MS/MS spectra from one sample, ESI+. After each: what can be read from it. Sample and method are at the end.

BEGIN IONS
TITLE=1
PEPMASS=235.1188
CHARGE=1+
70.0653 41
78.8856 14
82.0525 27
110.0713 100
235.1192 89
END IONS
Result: C11H14N4O2, seen as [M+H]+; assigned to Cyclo(his-pro), O=C1C(Cc2cnc[nH]2)N=C(O)C2CCCN12. Class: Carboxylic acids and derivatives. Retention time: 18.6 min. Energy setting: 50.
Chance of each structure for C11H14N4O2 [M+H]+: Cyclo(his-pro), O=C1C(Cc2cnc[nH]2)N=C(O)C2CCCN12 (0.96); something else (0.04)
Assigned peaks: 235.1192 C11H15N4O2+ precursor; 110.0713 C5H8N3+ histidine immonium; 70.0653 C4H8N+ pyrrolinium (proline/pyrrolidine immonium)

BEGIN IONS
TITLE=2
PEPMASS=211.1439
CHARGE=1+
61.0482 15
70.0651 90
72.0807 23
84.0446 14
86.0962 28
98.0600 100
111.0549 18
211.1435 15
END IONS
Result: Composition C11H19N2O2+; not identified further. Retention time: 18.6 min. Energy setting: 50.
Assigned peaks: 211.1435 C11H19N2O2+ precursor; 111.0549 C5H7N2O+; 98.0600 C5H8NO+; 86.0962 C5H12N+; 84.0446 C4H6NO+; 72.0807 C4H10N+; 70.0651 C4H8N+

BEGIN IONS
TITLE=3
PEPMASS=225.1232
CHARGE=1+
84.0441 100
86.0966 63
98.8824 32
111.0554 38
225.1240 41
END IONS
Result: Composition C11H17N2O3+; not identified further. Class: Carboxylic acids and derivatives. Retention time: 18.6 min. Energy setting: 50.
Chance of each structure: Pyroglutamylleucine, CC(C)CC(NC(=O)C1CCC(=O)N1)C(=O)O as [M+H-H2O]+ (0.16); 4-(piperidine-1-carbonyl)piperidine-2,6-dione, O=C1CC(C(=O)N2CCCCC2)CC(=O)N1 as [M+H]+ (0.04); 3-[2-hydroxy-2-(oxolan-3-yl)ethyl]-6-methylpyrimidin-4-one, Cc1cc(=O)n(CC(O)C2CCOC2)cn1 as [M+H]+ (0.03); something else (0.77)
Assigned peaks: 225.1240 C11H17N2O3+ precursor; 111.0554 C5H7N2O+; 86.0966 C5H12N+; 84.0441 C4H6NO+

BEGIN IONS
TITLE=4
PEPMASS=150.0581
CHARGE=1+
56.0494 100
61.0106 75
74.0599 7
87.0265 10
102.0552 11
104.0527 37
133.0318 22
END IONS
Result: Level 2: Methionine | C5H11NO2S | [M+H]+ | CSCCC(N)C(=O)O. Class: Organic acids and derivatives > Carboxylic acids and derivatives. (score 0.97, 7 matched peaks). Retention time: 18.6 min. Energy setting: 50.
Assigned peaks: 133.0318 C5H9O2S+ (loss of NH3); 104.0527 C4H10NS+ (loss of CH2O2); 102.0552 C4H8NO2+ (loss of CH4S); 87.0265 C4H7S+ (loss of CH5NO2); 74.0599 C3H8NO+ (loss of C2H4OS); 61.0106 C2H5S+ (loss of C3H7NO2); 56.0494 C3H6N+ (loss of C2H6O2S)

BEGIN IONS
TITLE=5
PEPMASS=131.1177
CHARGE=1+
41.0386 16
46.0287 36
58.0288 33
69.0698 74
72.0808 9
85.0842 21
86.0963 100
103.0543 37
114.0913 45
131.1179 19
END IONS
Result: C6H15N2O+; most likely C6H14N2O as [M+H]+. No structure assigned. Class: Carboxylic acids and derivatives. Retention time: 18.6 min. Energy setting: 50.
Chance of each structure for C6H14N2O [M+H]+: N-(5-aminopentyl)formamide, NCCCCCNC=O (0.45); something else (0.55)
Assigned peaks: 131.1179 C6H15N2O+ precursor; 114.0913 C6H12NO+ (loss of NH3); 86.0963 C5H12N+ (loss of CH3NO); 72.0808 C4H10N+ (loss of C2H5NO); 69.0698 C5H9+ (loss of CH6N2O); 58.0288 C2H4NO+ (loss of C4H11N); 46.0287 CH4NO+ (loss of C5H11N); 41.0386 C3H5+ (loss of C3H10N2O)

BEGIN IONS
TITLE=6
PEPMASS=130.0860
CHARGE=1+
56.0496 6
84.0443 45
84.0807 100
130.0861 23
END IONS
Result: C6H12NO2+; most likely C6H11NO2 as [M+H]+. No structure assigned. Class: Carboxylic acids and derivatives. Retention time: 18.6 min. Energy setting: 50.
Chance of each structure for C6H11NO2 [M+H]+: Pipecolic acid, O=C(O)C1CCCCN1 (0.35); something else (0.65)
Assigned peaks: 130.0861 C6H12NO2+ precursor; 84.0807 C5H10N+ (loss of CH2O2); 84.0443 C4H6NO+ (loss of C2H6O); 56.0496 C3H6N+ (loss of C3H6O2)

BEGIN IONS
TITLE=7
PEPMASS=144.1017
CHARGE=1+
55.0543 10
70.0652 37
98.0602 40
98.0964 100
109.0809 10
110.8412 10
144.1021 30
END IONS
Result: Composition C7H14NO2+; not identified further. Retention time: 18.6 min. Energy setting: 50.
Assigned peaks: 144.1021 C7H14NO2+ precursor; 98.0964 C6H12N+ (loss of CH2O2); 98.0602 C5H8NO+ (loss of C2H6O); 70.0652 C4H8N+ (loss of C3H6O2); 55.0543 C4H7+ (loss of C3H7NO2)

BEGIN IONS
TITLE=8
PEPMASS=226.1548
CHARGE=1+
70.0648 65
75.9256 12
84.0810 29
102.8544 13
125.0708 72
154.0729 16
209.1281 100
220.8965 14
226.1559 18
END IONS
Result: C11H20N3O2+; most likely C11H19N3O2 as [M+H]+. No structure assigned. Class: Carboxylic acids and derivatives. Retention time: 18.6 min. Energy setting: 50.
Chance of each structure for C11H19N3O2 [M+H]+: NCCCCC1NC(=O)C2CCCN2C1=O (0.30); something else (0.70)
Assigned peaks: 226.1559 C11H20N3O2+ precursor; 209.1281 C11H17N2O2+ (loss of NH3); 154.0729 C7H10N2O2+•; 125.0708 C6H9N2O+; 84.0810 C5H10N+; 70.0648 C4H8N+

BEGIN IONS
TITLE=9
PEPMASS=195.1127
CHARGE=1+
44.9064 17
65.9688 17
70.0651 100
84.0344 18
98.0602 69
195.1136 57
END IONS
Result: Composition C10H15N2O2+; not identified further. Retention time: 18.6 min. Energy setting: 50.
Assigned peaks: 195.1136 C10H15N2O2+ precursor; 98.0602 C5H8NO+ (loss of C5H7NO); 70.0651 C4H8N+

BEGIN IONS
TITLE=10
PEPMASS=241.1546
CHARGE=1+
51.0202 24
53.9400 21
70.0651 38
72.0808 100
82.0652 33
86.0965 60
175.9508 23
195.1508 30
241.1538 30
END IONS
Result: Composition C12H21N2O3+; not identified further. Class: Carboxylic acids and derivatives. Retention time: 18.6 min. Energy setting: 50.
Assigned peaks: 241.1538 C12H21N2O3+ precursor; 86.0965 C5H12N+; 82.0652 C5H8N+; 72.0808 C4H10N+; 70.0651 C4H8N+

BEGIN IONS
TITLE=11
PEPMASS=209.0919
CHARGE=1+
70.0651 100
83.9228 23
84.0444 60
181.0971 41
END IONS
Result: Composition C10H13N2O3+; not identified further. Retention time: 18.6 min. Energy setting: 50.
Chance of each structure: 1,7-diazatricyclo[7.3.0.03,7]dodecane-2,6,8-trione, O=C1C2CCC(=O)N2C(=O)C2CCCN12 as [M+H]+ (0.21); Cyclo(Pro-Glu), O=C(O)CCC1NC(=O)C2CCCN2C1=O as [M+H-H2O]+ (0.10); PyroGlu-Pro, O=C1CCC(C(=O)N2CCCC2C(=O)O)N1 as [M+H-H2O]+ (0.06); something else (0.63)
Assigned peaks: 181.0971 C9H13N2O2+ (loss of CO); 84.0444 C4H6NO+; 70.0651 C4H8N+

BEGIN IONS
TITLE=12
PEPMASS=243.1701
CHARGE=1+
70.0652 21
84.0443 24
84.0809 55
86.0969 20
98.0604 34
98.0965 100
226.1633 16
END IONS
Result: Composition C12H23N2O3+; not identified further. Retention time: 18.6 min. Energy setting: 50.
Assigned peaks: 98.0965 C6H12N+; 98.0604 C5H8NO+; 86.0969 C5H12N+; 84.0809 C5H10N+; 84.0443 C4H6NO+; 70.0652 C4H8N+

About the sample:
Organism: Escherichia coli
Mass spectrometer: Thermo Orbitrap Exploris 240
Sample: material: culture supernatant; time: 2 h; dose: 4x MIC; strain: clinical isolate; sample source: E coli bacteria medium supernatant; timepoint: 2h
Title: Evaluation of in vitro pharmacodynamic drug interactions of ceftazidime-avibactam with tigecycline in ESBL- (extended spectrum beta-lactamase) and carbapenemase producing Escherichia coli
